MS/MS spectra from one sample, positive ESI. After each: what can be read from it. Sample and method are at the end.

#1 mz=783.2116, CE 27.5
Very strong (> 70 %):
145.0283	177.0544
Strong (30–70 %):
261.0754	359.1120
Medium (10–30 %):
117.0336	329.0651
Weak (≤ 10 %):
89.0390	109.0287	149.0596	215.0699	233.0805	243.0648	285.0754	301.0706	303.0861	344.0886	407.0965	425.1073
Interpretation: Ion C38H39O18+, likely [M+H]+ of C38H38O18; structure open. Confidence 0.90.
Annotated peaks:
  89.0390 C7H5+
  109.0287 C6H5O2+
  117.0336 C8H5O+
  145.0283 C9H5O2+
  149.0596 C9H9O2+
  177.0544 C10H9O3+
  215.0699 C13H11O3+
  243.0648 C14H11O4+
  261.0754 C14H13O5+
  285.0754 C16H13O5+
  301.0706 C16H13O6+
  303.0861 C16H15O6+
  329.0651 C17H13O7+
  359.1120 C19H19O7+
  407.0965 C19H19O10+
  425.1073 C19H21O11+

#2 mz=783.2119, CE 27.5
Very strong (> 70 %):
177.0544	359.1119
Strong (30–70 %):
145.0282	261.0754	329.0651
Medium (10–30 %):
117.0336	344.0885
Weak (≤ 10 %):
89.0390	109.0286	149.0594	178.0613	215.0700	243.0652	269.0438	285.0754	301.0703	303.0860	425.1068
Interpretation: Ion C38H39O18+, likely [M+H]+ of C38H38O18; structure open. Confidence 0.90.
Annotated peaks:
  89.0390 C7H5+
  109.0286 C6H5O2+
  117.0336 C8H5O+
  145.0282 C9H5O2+
  149.0594 C9H9O2+
  177.0544 C10H9O3+
  215.0700 C13H11O3+
  243.0652 C14H11O4+
  261.0754 C14H13O5+
  269.0438 C15H9O5+
  285.0754 C16H13O5+
  301.0703 C16H13O6+
  303.0860 C16H15O6+
  329.0651 C17H13O7+
  344.0885 C18H16O7+•
  359.1119 C19H19O7+
  425.1068 C19H21O11+

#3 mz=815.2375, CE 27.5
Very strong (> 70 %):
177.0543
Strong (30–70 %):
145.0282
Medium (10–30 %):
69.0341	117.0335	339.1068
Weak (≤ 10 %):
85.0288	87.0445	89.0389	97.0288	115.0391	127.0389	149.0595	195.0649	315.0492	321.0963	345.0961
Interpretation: Composition C39H43O19+; not identified further. Likely class: Flavonoids. Confidence 0.95.
Annotated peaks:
  69.0341 C4H5O+
  85.0288 C4H5O2+
  117.0335 C8H5O+
  145.0282 C9H5O2+
  149.0595 C9H9O2+
  177.0543 C10H9O3+
  195.0649 C10H11O4+
  321.0963 C16H17O7+
  339.1068 C16H19O8+
  345.0961 C18H17O7+

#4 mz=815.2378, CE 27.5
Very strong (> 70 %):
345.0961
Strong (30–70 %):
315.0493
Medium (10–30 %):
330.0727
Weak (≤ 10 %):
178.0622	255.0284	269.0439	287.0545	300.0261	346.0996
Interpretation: Composition C39H43O19+; not identified further. Confidence 0.99.
Annotated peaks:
  287.0545 C15H11O6+
  315.0493 C16H11O7+
  330.0727 C17H14O7+•
  345.0961 C18H17O7+

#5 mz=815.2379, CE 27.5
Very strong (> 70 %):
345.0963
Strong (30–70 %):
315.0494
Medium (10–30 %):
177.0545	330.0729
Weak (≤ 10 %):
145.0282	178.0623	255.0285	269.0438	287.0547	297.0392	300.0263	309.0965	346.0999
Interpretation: Composition C39H43O19+; not identified further. Confidence 0.99.
Annotated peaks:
  145.0282 C9H5O2+
  177.0545 C10H9O3+
  287.0547 C15H11O6+
  309.0965 C15H17O7+
  315.0494 C16H11O7+
  330.0729 C17H14O7+•
  345.0963 C18H17O7+

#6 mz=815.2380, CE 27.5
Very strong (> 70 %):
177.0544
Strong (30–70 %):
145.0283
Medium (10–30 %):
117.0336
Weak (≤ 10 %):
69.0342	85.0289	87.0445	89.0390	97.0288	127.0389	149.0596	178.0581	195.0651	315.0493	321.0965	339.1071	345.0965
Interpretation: Composition C39H43O19+; not identified further. Likely class: Flavonoids. Confidence 0.95.
Annotated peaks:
  69.0342 C4H5O+
  117.0336 C8H5O+
  145.0283 C9H5O2+
  149.0596 C9H9O2+
  177.0544 C10H9O3+
  195.0651 C10H11O4+
  321.0965 C16H17O7+
  339.1071 C16H19O8+
  345.0965 C18H17O7+

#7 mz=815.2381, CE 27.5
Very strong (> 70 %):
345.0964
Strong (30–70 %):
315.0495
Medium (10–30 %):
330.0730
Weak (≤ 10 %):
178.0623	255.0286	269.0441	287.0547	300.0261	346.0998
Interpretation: Composition C39H43O19+; not identified further. Confidence 0.99.
Annotated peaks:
  287.0547 C15H11O6+
  315.0495 C16H11O7+
  330.0730 C17H14O7+•
  345.0964 C18H17O7+

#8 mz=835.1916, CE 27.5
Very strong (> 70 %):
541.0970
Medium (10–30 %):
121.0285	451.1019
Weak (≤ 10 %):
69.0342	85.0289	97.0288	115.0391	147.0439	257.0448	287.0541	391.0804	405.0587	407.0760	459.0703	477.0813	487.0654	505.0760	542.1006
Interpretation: No annotation.

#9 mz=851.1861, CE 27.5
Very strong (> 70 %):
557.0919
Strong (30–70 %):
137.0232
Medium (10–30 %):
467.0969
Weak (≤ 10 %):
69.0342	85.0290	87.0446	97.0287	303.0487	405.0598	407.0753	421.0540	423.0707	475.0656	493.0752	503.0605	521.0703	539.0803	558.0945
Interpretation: Not annotated.

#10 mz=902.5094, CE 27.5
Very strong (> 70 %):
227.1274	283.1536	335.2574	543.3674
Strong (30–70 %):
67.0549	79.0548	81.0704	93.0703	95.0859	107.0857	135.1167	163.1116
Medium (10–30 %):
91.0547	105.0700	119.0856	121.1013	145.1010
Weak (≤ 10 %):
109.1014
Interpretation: Ion C45H76NO17+, likely [M+NH4]+ of C45H72O17; structure open. Confidence 0.93.
Annotated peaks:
  67.0549 C5H7+
  79.0548 C6H7+
  81.0704 C6H9+
  91.0547 C7H7+
  93.0703 C7H9+
  95.0859 C7H11+
  105.0700 C8H9+
  107.0857 C8H11+
  109.1014 C8H13+
  119.0856 C9H11+
  121.1013 C9H13+
  135.1167 C10H15+
  145.1010 C11H13+
  163.1116 C11H15O+
  227.1274 C12H19O4+
  283.1536 C15H23O5+
  335.2574 C21H35O3+
  543.3674 C33H51O6+

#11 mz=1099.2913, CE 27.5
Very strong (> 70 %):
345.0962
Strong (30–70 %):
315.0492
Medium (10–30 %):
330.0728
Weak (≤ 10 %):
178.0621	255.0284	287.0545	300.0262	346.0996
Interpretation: Not annotated.
